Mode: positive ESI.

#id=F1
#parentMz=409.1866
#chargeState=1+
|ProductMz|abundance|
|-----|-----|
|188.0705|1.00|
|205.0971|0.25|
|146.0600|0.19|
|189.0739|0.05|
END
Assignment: Ion formula C22H25N4O4+; adduct and structure open. Likely class: Indoles and derivatives. Estimated probability 0.99. Observed at 0.8 min.
Candidates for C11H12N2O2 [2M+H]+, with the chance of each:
Tryptophan, NC(Cc1c[nH]c2ccccc12)C(=O)O: 30%
not listed: 70%
Peak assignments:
m/z 146.0600 C9H8NO+
m/z 188.0705 C11H10NO2+
m/z 205.0971 C11H13N2O2+

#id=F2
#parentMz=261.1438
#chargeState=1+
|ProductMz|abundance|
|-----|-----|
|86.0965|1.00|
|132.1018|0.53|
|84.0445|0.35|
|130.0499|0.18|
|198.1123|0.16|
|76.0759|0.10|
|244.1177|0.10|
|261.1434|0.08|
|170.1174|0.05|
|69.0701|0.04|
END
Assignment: Putatively gamma-Glutamylleucine (C11H20N2O5, [M+H]+): CC(C)CC(NC(=O)CCC(N)C(=O)O)C(=O)O Regioisomers cannot be ruled out by MS2. Belongs to Organic acids and derivatives / Carboxylic acids and derivatives. Observed at 0.7 min.
Peak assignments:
m/z 84.0445 C4H6NO+
m/z 86.0965 C5H12N+
m/z 130.0499 C5H8NO3+
m/z 132.1018 C6H14NO2+
m/z 170.1174 C9H16NO2+
m/z 198.1123 C10H16NO3+
m/z 244.1177 C11H18NO5+
m/z 261.1434 C11H21N2O5+ precursor

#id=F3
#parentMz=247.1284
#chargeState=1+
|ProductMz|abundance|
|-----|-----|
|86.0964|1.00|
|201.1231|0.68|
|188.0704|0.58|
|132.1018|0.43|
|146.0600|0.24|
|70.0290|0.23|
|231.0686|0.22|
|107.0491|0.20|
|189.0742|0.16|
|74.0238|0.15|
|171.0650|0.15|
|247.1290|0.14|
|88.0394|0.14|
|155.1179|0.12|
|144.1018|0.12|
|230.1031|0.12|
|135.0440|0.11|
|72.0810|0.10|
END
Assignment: C10H19N2O5+; most likely C10H18N2O5 as [M+H]+. No structure assigned. Estimated probability 0.99. Observed at 0.9 min.
Candidates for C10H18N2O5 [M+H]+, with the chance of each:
Asp-Ile, CCC(C)C(NC(=O)C(N)CC(=O)O)C(=O)O: 7%
beta-Aspartylleucine, CC(C)CC(NC(=O)CC(N)C(=O)O)C(=O)O: 5%
beta-Asp-Ile, CCC(C)C(NC(=O)CC(N)C(=O)O)C(=O)O: 5%
aspartylleucine, CC(C)CC(NC(=O)C(N)CC(=O)O)C(=O)O: 4%
not listed: 79%
Peak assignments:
m/z 70.0290 C3H4NO+
m/z 72.0810 C4H10N+
m/z 74.0238 C2H4NO2+
m/z 86.0964 C5H12N+
m/z 88.0394 C3H6NO2+
m/z 107.0491 C7H7O+
m/z 132.1018 C6H14NO2+
m/z 135.0440 C8H7O2+
m/z 144.1018 C7H14NO2+
m/z 146.0600 C9H8NO+
m/z 155.1179 C8H15N2O+
m/z 171.0650 C8H11O4+
m/z 201.1231 C9H17N2O3+
m/z 230.1031 C10H16NO5+
m/z 247.1290 C10H19N2O5+ precursor

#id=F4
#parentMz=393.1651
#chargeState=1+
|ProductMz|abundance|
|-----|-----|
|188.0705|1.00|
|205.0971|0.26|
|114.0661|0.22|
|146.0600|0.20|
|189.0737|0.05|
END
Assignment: No confident match or formula. Observed at 0.8 min.

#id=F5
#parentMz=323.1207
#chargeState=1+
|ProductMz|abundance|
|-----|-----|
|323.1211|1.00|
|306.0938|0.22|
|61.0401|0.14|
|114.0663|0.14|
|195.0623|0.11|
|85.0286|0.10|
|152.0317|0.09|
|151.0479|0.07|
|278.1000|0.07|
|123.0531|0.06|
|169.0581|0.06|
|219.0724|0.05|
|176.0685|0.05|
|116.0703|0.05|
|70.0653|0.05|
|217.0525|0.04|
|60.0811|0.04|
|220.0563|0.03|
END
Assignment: C13H20N2NaO6+; most likely C13H20N2O6 as [M+Na]+. No structure assigned. Likely class: Carboxylic acids and derivatives. Estimated probability 0.92. Observed at 0.9 min.
Peak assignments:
m/z 60.0811 C3H10N+
m/z 70.0653 C4H8N+
m/z 85.0286 C4H5O2+
m/z 116.0703 C5H10NO2+
m/z 123.0531 C4H8N2NaO+
m/z 151.0479 C5H8N2NaO2+
m/z 152.0317 C5H7NNaO3+
m/z 169.0581 C5H10N2NaO3+
m/z 176.0685 C8H11NNaO2+
m/z 195.0623 C8H12NaO4+
m/z 278.1000 C12H17NNaO5+
m/z 306.0938 C13H17NNaO6+
m/z 323.1211 C13H20N2NaO6+ precursor

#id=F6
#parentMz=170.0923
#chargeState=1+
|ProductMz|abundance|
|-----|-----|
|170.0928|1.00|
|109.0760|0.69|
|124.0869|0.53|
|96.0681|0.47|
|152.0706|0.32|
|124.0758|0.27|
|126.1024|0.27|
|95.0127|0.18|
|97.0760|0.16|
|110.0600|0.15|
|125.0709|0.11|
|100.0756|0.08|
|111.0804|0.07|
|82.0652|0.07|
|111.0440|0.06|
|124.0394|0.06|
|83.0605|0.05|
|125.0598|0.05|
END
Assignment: Ion formula C7H12N3O2+; adduct and structure open. Estimated probability 1.00. Observed at 0.8 min.
Peak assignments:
m/z 82.0652 C5H8N+
m/z 83.0605 C4H7N2+
m/z 95.0127 C5H3O2+
m/z 97.0760 C5H9N2+
m/z 100.0756 C5H10NO+
m/z 109.0760 C6H9N2+
m/z 110.0600 C6H8NO+
m/z 111.0440 C6H7O2+
m/z 124.0394 C6H6NO2+
m/z 124.0869 C6H10N3+
m/z 125.0709 C6H9N2O+
m/z 126.1024 C6H12N3+
m/z 170.0928 C7H12N3O2+ precursor

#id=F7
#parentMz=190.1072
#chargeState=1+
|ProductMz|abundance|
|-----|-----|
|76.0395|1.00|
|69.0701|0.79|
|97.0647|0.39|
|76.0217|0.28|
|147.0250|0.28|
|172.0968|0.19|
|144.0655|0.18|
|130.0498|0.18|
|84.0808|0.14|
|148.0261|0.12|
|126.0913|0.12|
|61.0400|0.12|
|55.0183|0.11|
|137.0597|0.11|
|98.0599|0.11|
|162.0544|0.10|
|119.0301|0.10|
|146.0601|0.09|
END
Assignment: Ion formula C8H16NO4+; adduct and structure open. Likely class: Carboxylic acids and derivatives. Estimated probability 1.00. Observed at 0.7 min.
Peak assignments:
m/z 55.0183 C3H3O+
m/z 69.0701 C5H9+
m/z 76.0395 C2H6NO2+
m/z 84.0808 C5H10N+
m/z 97.0647 C6H9O+
m/z 98.0599 C5H8NO+
m/z 126.0913 C7H12NO+
m/z 130.0498 C5H8NO3+
m/z 137.0597 C8H9O2+
m/z 144.0655 C6H10NO3+
m/z 172.0968 C8H14NO3+

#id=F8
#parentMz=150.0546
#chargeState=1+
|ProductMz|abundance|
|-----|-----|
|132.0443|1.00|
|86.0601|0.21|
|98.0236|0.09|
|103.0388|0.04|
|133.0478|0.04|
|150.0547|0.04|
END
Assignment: Ion formula C8H8NO2+; adduct and structure open. Estimated probability 1.00. Observed at 0.7 min.
Peak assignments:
m/z 98.0236 C4H4NO2+
m/z 132.0443 C8H6NO+
m/z 150.0547 C8H8NO2+ precursor

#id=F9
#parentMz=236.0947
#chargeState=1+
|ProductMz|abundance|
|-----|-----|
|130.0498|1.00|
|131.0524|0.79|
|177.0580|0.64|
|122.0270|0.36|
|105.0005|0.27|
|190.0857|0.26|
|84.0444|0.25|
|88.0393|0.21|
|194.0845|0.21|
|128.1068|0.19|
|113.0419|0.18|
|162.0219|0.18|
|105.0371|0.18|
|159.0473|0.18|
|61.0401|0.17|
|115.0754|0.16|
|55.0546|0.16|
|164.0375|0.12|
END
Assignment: C9H18NO4S+; most likely C9H17NO4S as [M+H]+. No structure assigned. Likely class: Carboxylic acids and derivatives. Estimated probability 0.98. Observed at 0.9 min.
Candidates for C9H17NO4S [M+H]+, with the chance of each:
2-acetamido-3-(4-hydroxybutan-2-ylsulfanyl)propanoic acid, CC(=O)NC(CSC(C)CCO)C(=O)O: 12%
CC(=O)NC(CSCC(C)CO)C(=O)O: 5%
not listed: 83%
Peak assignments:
m/z 55.0546 C4H7+
m/z 84.0444 C4H6NO+
m/z 88.0393 C3H6NO2+
m/z 105.0005 C3H5O2S+
m/z 105.0371 C4H9OS+
m/z 113.0419 C6H9S+
m/z 115.0754 C6H11O2+
m/z 122.0270 C3H8NO2S+
m/z 128.1068 C7H14NO+
m/z 130.0498 C5H8NO3+
m/z 131.0524 C6H11OS+
m/z 159.0473 C7H11O2S+
m/z 162.0219 C5H8NO3S+
m/z 164.0375 C5H10NO3S+
m/z 177.0580 C7H13O3S+
m/z 194.0845 C7H16NO3S+

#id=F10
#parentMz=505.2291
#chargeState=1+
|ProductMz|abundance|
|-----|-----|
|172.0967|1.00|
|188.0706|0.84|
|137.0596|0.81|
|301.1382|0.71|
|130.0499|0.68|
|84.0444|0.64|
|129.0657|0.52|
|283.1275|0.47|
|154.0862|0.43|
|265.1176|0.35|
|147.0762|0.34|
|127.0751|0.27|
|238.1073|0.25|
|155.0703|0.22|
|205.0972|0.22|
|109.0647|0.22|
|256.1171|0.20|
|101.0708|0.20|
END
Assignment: C24H33N4O8+; most likely C24H32N4O8 as [M+H]+. No structure assigned. Likely class: Carboxylic acids and derivatives. Estimated probability 0.96. Observed at 0.9 min.
Peak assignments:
m/z 84.0444 C4H6NO+
m/z 101.0708 C4H9N2O+
m/z 109.0647 C7H9O+
m/z 127.0751 C7H11O2+
m/z 129.0657 C5H9N2O2+
m/z 130.0499 C5H8NO3+
m/z 137.0596 C8H9O2+
m/z 147.0762 C5H11N2O3+
m/z 154.0862 C8H12NO2+
m/z 155.0703 C8H11O3+
m/z 172.0967 C8H14NO3+
m/z 188.0706 C11H10NO2+
m/z 205.0972 C11H13N2O2+
m/z 238.1073 C12H16NO4+
m/z 256.1171 C12H18NO5+
m/z 265.1176 C13H17N2O4+
m/z 301.1382 C13H21N2O6+

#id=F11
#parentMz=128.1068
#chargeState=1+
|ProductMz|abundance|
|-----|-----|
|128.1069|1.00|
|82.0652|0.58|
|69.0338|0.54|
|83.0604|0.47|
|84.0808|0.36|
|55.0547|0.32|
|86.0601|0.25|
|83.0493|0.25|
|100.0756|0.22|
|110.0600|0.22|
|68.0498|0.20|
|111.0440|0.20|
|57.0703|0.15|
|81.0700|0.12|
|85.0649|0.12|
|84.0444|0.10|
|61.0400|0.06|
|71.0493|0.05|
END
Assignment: Ion formula C7H14NO+; adduct and structure open. Estimated probability 0.99. Observed at 0.9 min.
Peak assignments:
m/z 55.0547 C4H7+
m/z 57.0703 C4H9+
m/z 68.0498 C4H6N+
m/z 69.0338 C4H5O+
m/z 71.0493 C4H7O+
m/z 81.0700 C6H9+
m/z 82.0652 C5H8N+
m/z 83.0493 C5H7O+
m/z 84.0444 C4H6NO+
m/z 84.0808 C5H10N+
m/z 85.0649 C5H9O+
m/z 86.0601 C4H8NO+
m/z 100.0756 C5H10NO+
m/z 128.1069 C7H14NO+ precursor

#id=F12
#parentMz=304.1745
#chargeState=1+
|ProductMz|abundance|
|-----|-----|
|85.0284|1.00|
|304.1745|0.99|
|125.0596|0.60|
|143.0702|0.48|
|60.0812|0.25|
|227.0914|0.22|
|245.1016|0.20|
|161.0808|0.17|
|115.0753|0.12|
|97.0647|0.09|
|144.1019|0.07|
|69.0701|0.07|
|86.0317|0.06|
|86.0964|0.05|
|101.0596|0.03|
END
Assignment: Level 3: CAR 7:1;O2 | C14H25NO6 | [M+H]+. Observed at 0.9 min.
Peak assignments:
m/z 60.0812 C3H10N+
m/z 69.0701 C5H9+
m/z 85.0284 C4H5O2+
m/z 86.0964 C5H12N+
m/z 97.0647 C6H9O+
m/z 115.0753 C6H11O2+
m/z 125.0596 C7H9O2+
m/z 143.0702 C7H11O3+
m/z 144.1019 C7H14NO2+
m/z 161.0808 C7H13O4+
m/z 227.0914 C11H15O5+
m/z 245.1016 C11H17O6+
m/z 304.1745 C14H26NO6+ precursor

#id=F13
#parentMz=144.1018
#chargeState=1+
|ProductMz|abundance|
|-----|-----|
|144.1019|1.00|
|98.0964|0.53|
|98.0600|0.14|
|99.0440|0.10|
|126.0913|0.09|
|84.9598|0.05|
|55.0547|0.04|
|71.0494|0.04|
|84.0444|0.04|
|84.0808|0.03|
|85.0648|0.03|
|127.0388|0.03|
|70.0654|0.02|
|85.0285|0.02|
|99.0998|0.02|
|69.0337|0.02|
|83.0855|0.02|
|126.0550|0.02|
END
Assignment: Ion formula C7H14NO2+; adduct and structure open. Estimated probability 0.99. Observed at 0.8 min.
Peak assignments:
m/z 55.0547 C4H7+
m/z 70.0654 C4H8N+
m/z 71.0494 C4H7O+
m/z 84.0444 C4H6NO+
m/z 84.0808 C5H10N+
m/z 85.0648 C5H9O+
m/z 98.0600 C5H8NO+
m/z 98.0964 C6H12N+
m/z 99.0440 C5H7O2+
m/z 126.0913 C7H12NO+
m/z 144.1019 C7H14NO2+ precursor

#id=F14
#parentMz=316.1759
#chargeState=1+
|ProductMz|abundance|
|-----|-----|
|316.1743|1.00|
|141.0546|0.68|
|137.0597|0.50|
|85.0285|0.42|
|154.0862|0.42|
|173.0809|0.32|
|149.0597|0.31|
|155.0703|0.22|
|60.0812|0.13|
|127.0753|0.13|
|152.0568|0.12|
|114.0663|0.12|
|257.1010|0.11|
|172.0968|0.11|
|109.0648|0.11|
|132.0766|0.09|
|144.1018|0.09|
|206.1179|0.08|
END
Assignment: Level 3: CAR 8:2;O2 | C15H25NO6 | [M+H]+. Observed at 0.7 min.
Peak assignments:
m/z 60.0812 C3H10N+
m/z 85.0285 C4H5O2+
m/z 109.0648 C7H9O+
m/z 127.0753 C7H11O2+
m/z 137.0597 C8H9O2+
m/z 141.0546 C7H9O3+
m/z 144.1018 C7H14NO2+
m/z 149.0597 C9H9O2+
m/z 154.0862 C8H12NO2+
m/z 155.0703 C8H11O3+
m/z 172.0968 C8H14NO3+
m/z 173.0809 C8H13O4+
m/z 206.1179 C12H16NO2+
m/z 257.1010 C12H17O6+
m/z 316.1743 C15H26NO6+ precursor

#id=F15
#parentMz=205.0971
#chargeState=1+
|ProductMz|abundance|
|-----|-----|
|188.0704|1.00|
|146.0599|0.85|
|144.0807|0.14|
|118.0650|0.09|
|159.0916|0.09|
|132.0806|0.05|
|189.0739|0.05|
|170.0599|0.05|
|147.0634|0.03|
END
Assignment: Level 2: Tryptophan | C11H12N2O2 | [M+H]+ | NC(Cc1c[nH]c2ccccc12)C(=O)O Alternative with the same formula: O=C(O)CNCc1c[nH]c2ccccc12. May be an in-source fragment of F10. Observed at 0.8 min.
Peak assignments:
m/z 118.0650 C8H8N+
m/z 132.0806 C9H10N+
m/z 144.0807 C10H10N+
m/z 146.0599 C9H8NO+
m/z 159.0916 C10H11N2+
m/z 170.0599 C11H8NO+
m/z 188.0704 C11H10NO2+

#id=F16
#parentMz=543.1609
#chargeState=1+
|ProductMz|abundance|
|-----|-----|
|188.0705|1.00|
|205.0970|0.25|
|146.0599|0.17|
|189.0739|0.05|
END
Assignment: Not annotated. Observed at 1.0 min.

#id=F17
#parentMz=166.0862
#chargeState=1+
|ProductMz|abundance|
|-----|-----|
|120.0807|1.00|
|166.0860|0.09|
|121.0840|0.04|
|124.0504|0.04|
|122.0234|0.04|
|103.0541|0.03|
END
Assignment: Ion formula C9H12NO2+; adduct and structure open. Estimated probability 1.00. Observed at 0.9 min.
Peak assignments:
m/z 120.0807 C8H10N+
m/z 166.0860 C9H12NO2+ precursor

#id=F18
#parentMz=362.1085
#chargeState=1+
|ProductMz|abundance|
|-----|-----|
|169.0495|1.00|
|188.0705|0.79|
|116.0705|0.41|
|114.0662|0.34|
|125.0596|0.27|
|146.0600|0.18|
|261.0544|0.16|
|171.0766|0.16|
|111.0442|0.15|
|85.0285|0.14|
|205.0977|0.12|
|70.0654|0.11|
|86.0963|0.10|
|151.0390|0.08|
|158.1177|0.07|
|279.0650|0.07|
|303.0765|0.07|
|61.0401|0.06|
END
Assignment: Ion formula C14H20NO10+; adduct and structure open. Estimated probability 0.99. Observed at 0.9 min.
Peak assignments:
m/z 85.0285 C4H5O2+
m/z 111.0442 C6H7O2+
m/z 125.0596 C7H9O2+
m/z 151.0390 C8H7O3+
m/z 158.1177 C8H16NO2+
m/z 169.0495 C8H9O4+
m/z 188.0705 C11H10NO2+

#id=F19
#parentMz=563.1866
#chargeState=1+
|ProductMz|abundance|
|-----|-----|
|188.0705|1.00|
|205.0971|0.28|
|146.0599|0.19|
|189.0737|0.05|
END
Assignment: Not annotated. Observed at 0.9 min.

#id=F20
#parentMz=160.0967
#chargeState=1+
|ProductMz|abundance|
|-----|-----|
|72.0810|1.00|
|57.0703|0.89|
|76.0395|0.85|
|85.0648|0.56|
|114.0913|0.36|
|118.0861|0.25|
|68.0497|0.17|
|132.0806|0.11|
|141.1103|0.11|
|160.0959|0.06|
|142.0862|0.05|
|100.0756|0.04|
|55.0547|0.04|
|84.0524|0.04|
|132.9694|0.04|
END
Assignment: C7H14NO3+; most likely C7H13NO3 as [M+H]+. No structure assigned. Likely class: Carboxylic acids and derivatives. Estimated probability 0.97. Observed at 0.9 min.
Candidates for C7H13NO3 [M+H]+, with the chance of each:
Gly-C5:0, CCCCC(=O)NCC(=O)O: 20%
Isovalerylglycine, CC(C)CC(=O)NCC(=O)O: 8%
not listed: 72%
Peak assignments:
m/z 55.0547 C4H7+
m/z 57.0703 C4H9+
m/z 68.0497 C4H6N+
m/z 72.0810 C4H10N+
m/z 76.0395 C2H6NO2+
m/z 85.0648 C5H9O+
m/z 100.0756 C5H10NO+
m/z 114.0913 C6H12NO+
m/z 118.0861 C5H12NO2+
m/z 142.0862 C7H12NO2+
m/z 160.0959 C7H14NO3+ precursor

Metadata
Organism: Homo sapiens
Mass spectrometer: Q Exactive
Material: urine
Method: C18 RP-UHPLC, positive mode, Q Exactive
Data set: IIN - Seed Urine Data
MassIVE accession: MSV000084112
